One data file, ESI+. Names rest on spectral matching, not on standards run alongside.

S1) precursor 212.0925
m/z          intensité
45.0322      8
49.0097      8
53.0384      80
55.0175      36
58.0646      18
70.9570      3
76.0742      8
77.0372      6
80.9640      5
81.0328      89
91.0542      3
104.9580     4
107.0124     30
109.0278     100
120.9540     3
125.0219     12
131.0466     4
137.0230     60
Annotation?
C10H14NO4+; most likely C10H13NO4 as [M+H]+. No structure assigned. Likely class: Benzene and substituted derivatives. Estimated probability 0.99. RT 98 s.
Assigned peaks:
45.0322 = C2H5O+
53.0384 = C4H5+
55.0175 = C3H3O+
58.0646 = C3H8N+
76.0742 = C3H10NO+
77.0372 = C6H5+
81.0328 = C5H5O+
109.0278 = C6H5O2+
125.0219 = C6H5O3+ loss of C4H9NO
137.0230 = C7H5O3+ loss of C3H9NO
Candidates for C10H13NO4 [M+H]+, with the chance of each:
2,3-dihydroxy-N-(3-hydroxypropyl)benzamide, O=C(NCCCO)c1cccc(O)c1O, p=0.32
2,5-dihydroxy-N-(2-hydroxypropyl)benzamide, CC(O)CNC(=O)c1cc(O)ccc1O, p=0.04
2,5-dihydroxy-N-(3-hydroxypropyl)benzamide, O=C(NCCCO)c1cc(O)ccc1O (in silico), p=0.04
none of these, p=0.60

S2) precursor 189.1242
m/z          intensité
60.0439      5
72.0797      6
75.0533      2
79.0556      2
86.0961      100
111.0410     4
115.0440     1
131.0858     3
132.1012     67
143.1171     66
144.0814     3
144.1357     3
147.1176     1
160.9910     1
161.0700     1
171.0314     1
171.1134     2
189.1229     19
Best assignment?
C8H17N2O3+; most likely C8H16N2O3 as [M+H]+. No structure assigned. Likely class: Carboxylic acids and derivatives. Estimated probability 0.96. RT 101 s.
Assigned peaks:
60.0439 = C2H6NO+
72.0797 = C4H10N+
86.0961 = C5H12N+
132.1012 = C6H14NO2+ loss of C2H3NO
143.1171 = C7H15N2O+ loss of CH2O2
189.1229 = C8H17N2O3+ precursor
Candidates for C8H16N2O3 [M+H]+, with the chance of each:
Gly-Ile, CCC(C)C(NC(=O)CN)C(=O)O, p=0.15
Gly-Leu, CC(C)CC(NC(=O)CN)C(=O)O, p=0.12
none of these, p=0.73

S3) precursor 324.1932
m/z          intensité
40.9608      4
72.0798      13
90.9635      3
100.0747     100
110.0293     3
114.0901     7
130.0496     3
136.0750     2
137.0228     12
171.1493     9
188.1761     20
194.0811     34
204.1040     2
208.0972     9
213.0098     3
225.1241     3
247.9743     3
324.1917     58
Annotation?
C16H26N3O4+; most likely C16H25N3O4 as [M+H]+. No structure assigned. Likely class: Benzene and substituted derivatives. Estimated probability 0.96. RT 86 s.
Assigned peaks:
72.0798 = C4H10N+
100.0747 = C5H10NO+
114.0901 = C6H12NO+
137.0228 = C7H5O3+
171.1493 = C9H19N2O+
188.1761 = C9H22N3O+
194.0811 = C10H12NO3+
208.0972 = C11H14NO3+
324.1917 = C16H26N3O4+ precursor

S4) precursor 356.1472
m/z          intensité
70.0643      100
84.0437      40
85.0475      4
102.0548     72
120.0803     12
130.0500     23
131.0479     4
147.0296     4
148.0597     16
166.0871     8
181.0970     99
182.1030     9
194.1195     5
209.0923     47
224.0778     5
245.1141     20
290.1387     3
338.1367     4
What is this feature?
C15H22N3O7+; most likely C15H21N3O7 as [M+H]+. No structure assigned. Likely class: Polypeptides. Estimated probability 0.91. RT 93 s.
Assigned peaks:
70.0643 = C4H8N+
84.0437 = C4H6NO+
102.0548 = C4H8NO2+
120.0803 = C8H10N+
130.0500 = C5H8NO3+
131.0479 = C9H7O+
148.0597 = C5H10NO4+
181.0970 = C9H13N2O2+
209.0923 = C10H13N2O3+
245.1141 = C10H17N2O5+
Candidates, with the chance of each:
O=C(O)CCC(NC(=O)C1CCCN1C(=O)C1CCC(=O)N1)C(=O)O as [M+H]+ (in silico), p=0.18
Glu-Pro-Glu, NC(CCC(=O)O)C(=O)N1CCCC1C(=O)NC(CCC(=O)O)C(=O)O as [M+H-H2O]+, p=0.04
none of these, p=0.78

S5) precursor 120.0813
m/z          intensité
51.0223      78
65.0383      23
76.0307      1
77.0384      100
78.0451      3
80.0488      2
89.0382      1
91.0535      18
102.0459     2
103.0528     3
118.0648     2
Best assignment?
Ion formula C8H10N+; adduct and structure open. Likely class: Benzene and substituted derivatives. Estimated probability 1.00. RT 92 s.
Assigned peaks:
51.0223 = C4H3+ loss of C4H7N
65.0383 = C5H5+ loss of C3H5N
77.0384 = C6H5+ loss of C2H5N
91.0535 = C7H7+ loss of CH3N

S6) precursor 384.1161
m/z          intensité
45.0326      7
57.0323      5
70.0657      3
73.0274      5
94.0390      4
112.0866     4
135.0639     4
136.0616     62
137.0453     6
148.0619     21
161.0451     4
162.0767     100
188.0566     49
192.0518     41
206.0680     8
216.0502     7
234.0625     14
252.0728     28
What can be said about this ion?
Formula C14H17N5O8, ion [M+H]+. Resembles S-N6-succinyladenosine (O=C(O)CC(Nc1ncnc2c1ncn2C1OC(CO)C(O)C1O)C(=O)O) but not peak for peak; possibly an isomer. Class: Nucleosides, nucleotides, and analogues > Purine nucleosides. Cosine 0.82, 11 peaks. RT 85 s.
Assigned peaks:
73.0274 = C3H5O2+
135.0639 = C5H11O4+
136.0616 = C5H6N5+
148.0619 = C6H6N5+
188.0566 = C8H6N5O+
192.0518 = C7H6N5O2+
234.0625 = C9H8N5O3+
252.0728 = C9H10N5O4+

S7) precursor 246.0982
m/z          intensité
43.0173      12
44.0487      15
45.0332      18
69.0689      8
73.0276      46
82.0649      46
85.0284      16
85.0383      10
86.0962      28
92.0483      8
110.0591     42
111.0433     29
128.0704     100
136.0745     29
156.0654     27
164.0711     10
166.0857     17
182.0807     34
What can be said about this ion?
C10H16NO6+; most likely C10H15NO6 as [M+H]+. No structure assigned. Likely class: Carboxylic acids and derivatives. Estimated probability 0.92. RT 90 s.
Assigned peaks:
43.0173 = C2H3O+
44.0487 = C2H6N+
45.0332 = C2H5O+
69.0689 = C5H9+
73.0276 = C3H5O2+
82.0649 = C5H8N+
85.0284 = C4H5O2+
86.0962 = C5H12N+
92.0483 = C6H6N+
110.0591 = C6H8NO+
111.0433 = C6H7O2+
128.0704 = C6H10NO2+
136.0745 = C8H10NO+
156.0654 = C7H10NO3+ loss of C3H6O3
164.0711 = C9H10NO2+ loss of CH6O4
166.0857 = C9H12NO2+ loss of CH4O4
182.0807 = C9H12NO3+ loss of CH2O2 + H2O

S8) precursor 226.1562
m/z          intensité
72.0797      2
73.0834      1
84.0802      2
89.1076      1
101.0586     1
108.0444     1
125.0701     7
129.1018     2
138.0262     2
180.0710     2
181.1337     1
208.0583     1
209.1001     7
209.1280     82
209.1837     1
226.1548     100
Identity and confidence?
C11H20N3O2+; most likely C11H19N3O2 as [M+H]+. No structure assigned. Likely class: Carboxylic acids and derivatives. Estimated probability 0.95. RT 79 s.
Assigned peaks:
125.0701 = C6H9N2O+
209.1280 = C11H17N2O2+ loss of NH3
226.1548 = C11H20N3O2+ precursor
Candidates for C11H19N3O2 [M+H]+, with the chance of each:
NCCCCC1NC(=O)C2CCCN2C1=O, p=0.40
none of these, p=0.60

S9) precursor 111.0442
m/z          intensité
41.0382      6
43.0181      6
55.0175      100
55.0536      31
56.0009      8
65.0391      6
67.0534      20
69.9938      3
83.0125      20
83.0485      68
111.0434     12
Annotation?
Best ion formula, uncertain: C6H7O2+. Estimated probability 0.89. RT 82 s.
Assigned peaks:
41.0382 = C3H5+ loss of C3H2O2
43.0181 = C2H3O+ loss of C4H4O
55.0175 = C3H3O+ loss of C3H4O
55.0536 = C4H7+ loss of C2O2
65.0391 = C5H5+ loss of CH2O2
67.0534 = C5H7+ loss of CO2
83.0125 = C4H3O2+ loss of C2H4
83.0485 = C5H7O+ loss of CO
111.0434 = C6H7O2+ precursor
Candidates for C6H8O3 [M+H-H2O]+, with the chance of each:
3,4-dihydro-2H-pyran-5-carboxylic acid, O=C(O)C1=COCCC1, p=0.07
O=C1CCOC=C1CO (in silico), p=0.07
none of these, p=0.86

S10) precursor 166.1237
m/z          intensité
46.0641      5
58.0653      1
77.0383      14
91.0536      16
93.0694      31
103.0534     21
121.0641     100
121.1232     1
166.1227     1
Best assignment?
Ion formula C10H16NO+; adduct and structure open. Estimated probability 1.00. RT 86 s.
Assigned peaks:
46.0641 = C2H8N+
77.0383 = C6H5+ loss of C4H11NO
91.0536 = C7H7+ loss of C3H9NO
93.0694 = C7H9+ loss of C3H7NO
103.0534 = C8H7+ loss of C2H9NO
121.0641 = C8H9O+ loss of C2H7N
166.1227 = C10H16NO+ precursor

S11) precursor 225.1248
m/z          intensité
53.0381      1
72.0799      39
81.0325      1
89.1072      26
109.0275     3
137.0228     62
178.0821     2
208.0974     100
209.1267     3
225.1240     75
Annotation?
C11H17N2O3+; most likely C11H16N2O3 as [M+H]+. No structure assigned. Likely class: Benzene and substituted derivatives. Estimated probability 0.98. RT 78 s.
Assigned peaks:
72.0799 = C4H10N+
89.1072 = C4H13N2+
137.0228 = C7H5O3+ loss of C4H12N2
208.0974 = C11H14NO3+ loss of NH3
225.1240 = C11H17N2O3+ precursor
Candidates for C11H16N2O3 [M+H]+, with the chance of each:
N-(4-aminobutyl)-2,5-dihydroxybenzamide, NCCCCNC(=O)c1cc(O)ccc1O, p=0.25
N-(4-aminobutyl)-2,4-dihydroxybenzamide, NCCCCNC(=O)c1ccc(O)cc1O (in silico), p=0.05
Aminochelin, NCCCCNC(=O)c1cccc(O)c1O, p=0.04
none of these, p=0.66

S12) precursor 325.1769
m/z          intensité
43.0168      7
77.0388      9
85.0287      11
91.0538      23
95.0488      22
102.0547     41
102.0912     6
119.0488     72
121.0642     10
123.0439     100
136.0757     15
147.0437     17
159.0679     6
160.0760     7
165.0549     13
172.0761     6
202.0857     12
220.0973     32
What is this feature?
Ion formula C16H25N2O5+; adduct and structure open. Estimated probability 0.91. RT 90 s.
Assigned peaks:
43.0168 = C2H3O+
77.0388 = C6H5+
85.0287 = C4H5O2+
91.0538 = C7H7+
95.0488 = C6H7O+
102.0547 = C4H8NO2+
102.0912 = C5H12NO+
119.0488 = C8H7O+
121.0642 = C8H9O+
123.0439 = C7H7O2+
136.0757 = C8H10NO+
147.0437 = C9H7O2+
160.0760 = C10H10NO+
165.0549 = C9H9O3+
172.0761 = C11H10NO+
220.0973 = C12H14NO3+
Candidates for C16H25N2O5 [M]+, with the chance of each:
C[N+](C)(C)CC(O)CC(=O)NC(Cc1ccc(O)cc1)C(=O)O (in silico), p=0.22
none of these, p=0.78

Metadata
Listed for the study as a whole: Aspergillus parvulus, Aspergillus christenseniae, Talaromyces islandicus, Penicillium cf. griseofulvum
Instrument: 6545 Q-TOF LC/MS
Study: Production of fungal quinones - problems and prospects MS data
